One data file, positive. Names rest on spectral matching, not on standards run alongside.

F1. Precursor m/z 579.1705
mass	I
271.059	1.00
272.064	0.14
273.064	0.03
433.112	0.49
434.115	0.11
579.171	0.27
Ion formula C27H31O14+; adduct and structure open. Elutes at 2.7 min.
Peaks:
  271.059 C15H11O5+
  433.112 C21H21O10+
  579.171 C27H31O14+ precursor

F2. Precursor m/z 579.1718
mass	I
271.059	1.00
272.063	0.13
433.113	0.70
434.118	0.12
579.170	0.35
Ion formula C27H31O14+; adduct and structure open. Elutes at 2.7 min.
Peaks:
  271.059 C15H11O5+
  433.113 C21H21O10+
  579.170 C27H31O14+ precursor

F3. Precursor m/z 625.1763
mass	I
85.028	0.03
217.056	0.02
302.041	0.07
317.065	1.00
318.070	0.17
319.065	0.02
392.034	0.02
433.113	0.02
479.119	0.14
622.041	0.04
Tentative: isorhamnetin-3-O-rutinoside (C28H32O16, [M+H]+), COc1cc(-c2oc3cc(O)cc(O)c3c(=O)c2OC2OC(COC3OC(C)C(O)C(O)C3O)C(O)C(O)C2O)ccc1O, or a close isomer. The spectrum does not separate it from Isorhamnetin 3-O-neohesperidoside (COc1cc(-c2oc3cc(O)cc(O)c3c(=O)c2OC2OC(CO)C(O)C(O)C2OC2OC(C)C(O)C(O)C2O)ccc1O). Elutes at 2.7 min.
Peaks:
  85.028 C4H5O2+
  317.065 C16H13O7+
  479.119 C22H23O12+

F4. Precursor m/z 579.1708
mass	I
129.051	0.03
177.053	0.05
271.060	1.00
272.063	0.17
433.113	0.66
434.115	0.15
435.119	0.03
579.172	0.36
Ion formula C27H31O14+; adduct and structure open. Elutes at 2.7 min.
Peaks:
  177.053 C10H9O3+
  271.060 C15H11O5+
  433.113 C21H21O10+
  579.172 C27H31O14+ precursor

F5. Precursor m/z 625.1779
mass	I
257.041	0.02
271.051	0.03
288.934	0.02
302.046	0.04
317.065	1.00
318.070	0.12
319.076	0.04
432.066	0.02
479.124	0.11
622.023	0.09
[M+H]+ of C28H32O16. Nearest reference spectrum isorhamnetin-3-O-rutinoside, COc1cc(-c2oc3cc(O)cc(O)c3c(=O)c2OC2OC(COC3OC(C)C(O)C(O)C3O)C(O)C(O)C2O)ccc1O; the fit is partial, so an isomer is as likely. Alternative with the same formula: Isorhamnetin 3-O-neohesperidoside (COc1cc(-c2oc3cc(O)cc(O)c3c(=O)c2OC2OC(CO)C(O)C(O)C2OC2OC(C)C(O)C(O)C2O)ccc1O). Elutes at 2.7 min.
Peaks:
  317.065 C16H13O7+

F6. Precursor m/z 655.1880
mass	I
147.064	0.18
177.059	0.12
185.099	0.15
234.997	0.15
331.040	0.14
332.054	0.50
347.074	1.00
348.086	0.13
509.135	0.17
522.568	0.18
Ion formula C29H35O17+; adduct and structure open. Elutes at 2.7 min.
Peaks:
  147.064 C6H11O4+
  347.074 C17H15O8+

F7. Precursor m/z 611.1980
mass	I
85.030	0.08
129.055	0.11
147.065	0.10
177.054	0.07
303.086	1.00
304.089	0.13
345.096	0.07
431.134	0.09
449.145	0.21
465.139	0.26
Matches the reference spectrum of Hesperidin. Formula C28H34O15, ion [M+H]+, structure COc1ccc(C2CC(=O)c3c(O)cc(OC4OC(COC5OC(C)C(O)C(O)C5O)C(O)C(O)C4O)cc3O2)cc1O. The spectrum does not separate it from Neohesperidin (COc1ccc(C2CC(=O)c3c(O)cc(OC4OC(CO)C(O)C(O)C4OC4OC(C)C(O)C(O)C4O)cc3O2)cc1O). Elutes at 2.8 min.
Peaks:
  129.055 C6H9O3+
  147.065 C6H11O4+
  177.054 C10H9O3+
  303.086 C16H15O6+
  345.096 C18H17O7+
  431.134 C22H23O9+
  449.145 C22H25O10+
  465.139 C22H25O11+

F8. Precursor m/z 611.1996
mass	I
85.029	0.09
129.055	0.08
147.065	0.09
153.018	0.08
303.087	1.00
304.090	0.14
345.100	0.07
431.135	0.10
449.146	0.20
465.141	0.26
Hesperidin, C28H34O15, [M+H]+, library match (level 2). SMILES COc1ccc(C2CC(=O)c3c(O)cc(OC4OC(COC5OC(C)C(O)C(O)C5O)C(O)C(O)C4O)cc3O2)cc1O Isomers are not excluded. Elutes at 2.8 min.
Peaks:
  85.029 C4H5O2+
  129.055 C6H9O3+
  147.065 C6H11O4+
  153.018 C7H5O4+
  303.087 C16H15O6+
  345.100 C11H21O12+
  465.141 C22H25O11+

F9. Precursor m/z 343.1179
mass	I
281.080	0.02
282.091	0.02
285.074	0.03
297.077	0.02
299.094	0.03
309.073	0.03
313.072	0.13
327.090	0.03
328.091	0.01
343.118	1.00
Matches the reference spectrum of Scutellarein tetramethyl ether. Formula C19H18O6, ion [M+H]+, structure COc1ccc(-c2cc(=O)c3c(OC)c(OC)c(OC)cc3o2)cc1. A positional isomer or stereoisomer could give the same spectrum. Elutes at 5.3 min.
Peaks:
  281.080 C17H13O4+ (C2H6O2 lost)
  285.074 C16H13O5+ (C3H6O lost)
  297.077 C17H13O5+ (C2H6O lost)
  309.073 C18H13O5+ (CH6O lost)
  313.072 C17H13O6+ (C2H6 lost)
  343.118 C19H19O6+ precursor

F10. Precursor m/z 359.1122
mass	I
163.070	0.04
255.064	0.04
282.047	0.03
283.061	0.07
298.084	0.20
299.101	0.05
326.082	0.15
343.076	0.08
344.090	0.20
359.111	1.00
C19H19O7+; most likely C19H18O7 as [M+H]+. No structure assigned. Class: Flavonoids. Elutes at 5.7 min.
Structure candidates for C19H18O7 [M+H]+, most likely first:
  COc1cc(OC)c2c(=O)c(O)c(-c3ccc(OC)c(OC)c3)oc2c1 (13%)
  COc1cc(OC)cc(-c2cc(=O)c3c(O)c(OC)c(OC)cc3o2)c1 (in silico) (3%)
  something else (84%)
Peaks:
  255.064 C15H11O4+
  283.061 C16H11O5+ (C3H8O2 lost)
  359.111 C19H19O7+ precursor

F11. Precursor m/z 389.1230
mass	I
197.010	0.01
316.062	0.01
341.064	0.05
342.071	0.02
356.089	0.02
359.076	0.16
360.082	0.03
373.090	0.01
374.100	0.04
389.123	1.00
Formula C20H20O8, ion [M+H]+. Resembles 5-Demethylnobiletin (O(C)c1c(OC)c(OC)c2oc(-c3ccc(OC)c(OC)c3)cc(=O)c2c1O) but not peak for peak; possibly an isomer. Elutes at 6.1 min.
Peaks:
  341.064 C18H13O7+ (C2H8O lost)
  359.076 C18H15O8+ (C2H6 lost)
  373.090 C19H17O8+ (CH4 lost)
  389.123 C20H21O8+ precursor

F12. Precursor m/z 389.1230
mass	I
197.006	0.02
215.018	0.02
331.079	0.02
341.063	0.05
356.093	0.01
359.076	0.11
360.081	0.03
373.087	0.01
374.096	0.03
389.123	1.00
C20H20O8, [M+H]+: 5-Demethylnobiletin or an isomer (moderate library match). c1(-c2ccc(OC)c(OC)c2)cc(=O)c2c(O)c(OC)c(OC)c(OC)c2o1. Elutes at 6.1 min.
Peaks:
  197.006 C8H5O6+
  215.018 C8H7O7+
  331.079 C17H15O7+ (C3H6O lost)
  341.063 C18H13O7+ (C2H8O lost)
  359.076 C18H15O8+ (C2H6 lost)
  373.087 C19H17O8+ (CH4 lost)
  389.123 C20H21O8+ precursor

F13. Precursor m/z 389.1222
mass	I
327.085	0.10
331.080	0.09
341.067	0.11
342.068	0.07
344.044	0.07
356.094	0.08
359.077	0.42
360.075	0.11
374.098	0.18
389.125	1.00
C20H21O8+; most likely C20H20O8 as [M+H]+. No structure assigned. Elutes at 6.1 min.
Structure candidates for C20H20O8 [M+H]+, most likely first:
  5-Demethylnobiletin, COc1ccc(-c2cc(=O)c3c(O)c(OC)c(OC)c(OC)c3o2)cc1OC (11%)
  something else (89%)
Peaks:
  327.085 C18H15O6+ (C2H6O2 lost)
  331.080 C17H15O7+ (C3H6O lost)
  341.067 C18H13O7+ (C2H8O lost)
  359.077 C18H15O8+ (C2H6 lost)
  389.125 C20H21O8+ precursor

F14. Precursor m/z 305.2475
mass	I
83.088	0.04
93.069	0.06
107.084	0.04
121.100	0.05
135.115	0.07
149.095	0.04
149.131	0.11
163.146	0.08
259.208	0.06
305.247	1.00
Ion formula C20H33O2+; adduct and structure open. Elutes at 8.8 min.
Peaks:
  93.069 C7H9+
  107.084 C8H11+
  121.100 C9H13+
  135.115 C10H15+
  149.095 C10H13O+
  149.131 C11H17+
  163.146 C12H19+
  305.247 C20H33O2+ precursor

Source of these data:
Source: Citrus sinensis
Instrument: maXis 4G
Material: leaf
Extract: ethanol (100%)
Data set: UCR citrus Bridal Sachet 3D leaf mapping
